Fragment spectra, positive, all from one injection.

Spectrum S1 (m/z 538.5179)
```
[55.0549, 52] (C4H7+)
[56.0501, 39]
[57.0708, 47] (C4H9+)
[67.0550, 47] (C5H7+)
[81.0701, 51] (C6H9+)
[82.0654, 165] (C5H8N+)
[95.0856, 56] (C7H11+)
[96.0811, 63] (C6H10N+)
[238.7301, 45]
[252.2680, 76] (C17H34N+)
[264.2676, 999] (C18H34N+)
[264.2942, 80]
[282.2786, 117] (C18H36NO+)
[289.3080, 51]
[388.1947, 41]
[440.3678, 45]
[460.4202, 47]
[520.5117, 96]
```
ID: [M+H]+ of Cer 18:1;O2/16:0, C34H67NO3 (rule-based lipid annotation). Double-bond positions are not determined. Observed at 4.2 min.

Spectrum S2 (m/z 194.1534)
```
[58.0657, 63] (C3H8N+ (C9H12O lost))
[60.0449, 180] (C2H6NO+ (C10H14 lost))
[79.0545, 37]
[91.0545, 57] (C7H7+ (C5H13NO lost))
[93.0700, 395] (C7H9+ (C5H11NO lost))
[105.0700, 20]
[107.0490, 17]
[107.0855, 292] (C8H11+ (C4H9NO lost))
[109.1012, 36]
[120.0805, 63] (C8H10N+ (C4H10O lost))
[124.0869, 20]
[135.0438, 70]
[135.1165, 999] (C10H15+ (C2H5NO lost))
[136.1118, 20]
[148.1114, 35]
[149.0595, 20]
[152.1429, 149] (C10H18N+ (C2H2O lost))
[194.1534, 749] (C12H20NO+ (precursor))
```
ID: Ion formula C12H20NO+; adduct and structure open. (p = 0.99). Observed at 4.3 min.

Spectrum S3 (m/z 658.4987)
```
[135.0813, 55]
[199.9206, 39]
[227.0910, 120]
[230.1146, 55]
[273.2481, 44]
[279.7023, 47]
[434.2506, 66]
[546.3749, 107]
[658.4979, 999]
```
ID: No confident match or formula. Observed at 4.3 min.

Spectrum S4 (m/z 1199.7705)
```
[119.0853, 12]
[121.1009, 11]
[133.1004, 9]
[161.0960, 6]
[161.1314, 9]
[163.1113, 6]
[188.1198, 7]
[203.1424, 119] (C14H19O+)
[205.1226, 6]
[219.1736, 550] (C15H23O+)
[703.4217, 7]
[921.5828, 52]
[1199.7699, 999] (C73H108NaO12+ (precursor))
```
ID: C73H108O12, seen as [M+Na]+; assigned to Antioxidant 1010, CC(C)(C)c1cc(CCC(=O)OCC(COC(=O)CCc2cc(C(C)(C)C)c(O)c(C(C)(C)C)c2)(COC(=O)CCc2cc(C(C)(C)C)c(O)c(C(C)(C)C)c2)COC(=O)CCc2cc(C(C)(C)C)c(O)c(C(C)(C)C)c2)cc(C(C)(C)C)c1O. (p = 0.93). Observed at 4.3 min.
Candidates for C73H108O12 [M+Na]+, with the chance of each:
Antioxidant 1010, CC(C)(C)c1cc(CCC(=O)OCC(COC(=O)CCc2cc(C(C)(C)C)c(O)c(C(C)(C)C)c2)(COC(=O)CCc2cc(C(C)(C)C)c(O)c(C(C)(C)C)c2)COC(=O)CCc2cc(C(C)(C)C)c(O)c(C(C)(C)C)c2)cc(C(C)(C)C)c1O: 93%
not listed: 7%

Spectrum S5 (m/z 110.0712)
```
[65.0391, 21]
[66.0343, 13] (C4H4N+ (CH4N2 lost))
[67.0421, 27]
[67.0547, 11]
[68.0499, 64] (C4H6N+ (CH2N2 lost))
[69.0451, 160] (C3H5N2+ (C2H3N lost))
[72.8798, 9]
[80.0494, 9]
[82.0654, 123]
[83.0497, 13]
[83.0606, 26] (C4H7N2+ (HCN lost))
[86.0265, 9]
[87.0042, 27]
[88.0043, 16]
[92.0495, 39]
[93.0449, 59] (C5H5N2+ (NH3 lost))
[95.0365, 18]
[110.0712, 999] (C5H8N3+ (precursor))
```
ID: Ion formula C5H8N3+; adduct and structure open. (p = 1.00). Observed at 4.3 min.

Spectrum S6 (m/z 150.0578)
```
[56.0501, 999] (C3H6N+ (C2H6O2S lost))
[61.0112, 602] (C2H5S+ (C3H7NO2 lost))
[68.0500, 53]
[71.0763, 65]
[74.0603, 60] (C3H8NO+ (C2H4OS lost))
[86.0603, 49]
[87.0266, 152] (C4H7S+ (CH5NO2 lost))
[94.0651, 55]
[102.0550, 294] (C4H8NO2+ (CH4S lost))
[104.0529, 880] (C4H10NS+ (CH2O2 lost))
[105.0699, 283]
[107.0727, 50]
[109.0760, 83]
[110.0836, 64]
[122.0603, 67]
[122.0963, 275]
[133.0316, 556] (C5H9O2S+ (NH3 lost))
[150.0551, 145]
```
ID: Level 3: C5H11NO2S | [M+H]+ | Methionine or isomer | CSCCC(N)C(=O)O. (Carboxylic acids and derivatives). Observed at 4.3 min.

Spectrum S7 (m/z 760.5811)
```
[60.0813, 57] (C3H10N+)
[70.9501, 26]
[71.0733, 51]
[86.0967, 326] (C5H12N+)
[98.9842, 35]
[104.1069, 32]
[105.0701, 16]
[124.9996, 221] (C2H6O4P+)
[184.0729, 999] (C5H15NO4P+)
[618.2338, 10]
```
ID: Lipid: PC 34:1 (C42H82NO8P, [M+H]+). Observed at 4.5 min.

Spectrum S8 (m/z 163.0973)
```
[54.0344, 651] (C3H4N+ (C5H7N3 lost))
[56.0823, 25]
[67.9301, 36]
[70.0657, 45] (C4H8N+ (C4H3N3 lost))
[81.0450, 434] (C4H5N2+ (C4H6N2 lost))
[82.0529, 251]
[95.0606, 68] (C5H7N2+ (C3H4N2 lost))
[105.0692, 32]
[122.0712, 695] (C6H8N3+ (C2H3N lost))
[123.0790, 248] (C6H9N3+•)
[136.0866, 258] (C7H10N3+ (HCN lost))
[140.0814, 146]
[163.0974, 999] (C8H11N4+ (precursor))
```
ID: Ion formula C8H11N4+; adduct and structure open. (p = 1.00). Observed at 4.5 min.

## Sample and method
Acquired on: Q Exactive Plus
Preparation in this study: Standard at 10 uM in 100% LC-MS-grade methanol, run on a C8 column, Q Exactive Plus.
Run details: dose: 10 uM; material: octadecenamide; method: C8 column, Q Exactive Plus; run type: standard; extract: 100% LC-MS-grade methanol
Project: Wildling Project Octadecenamide Standard
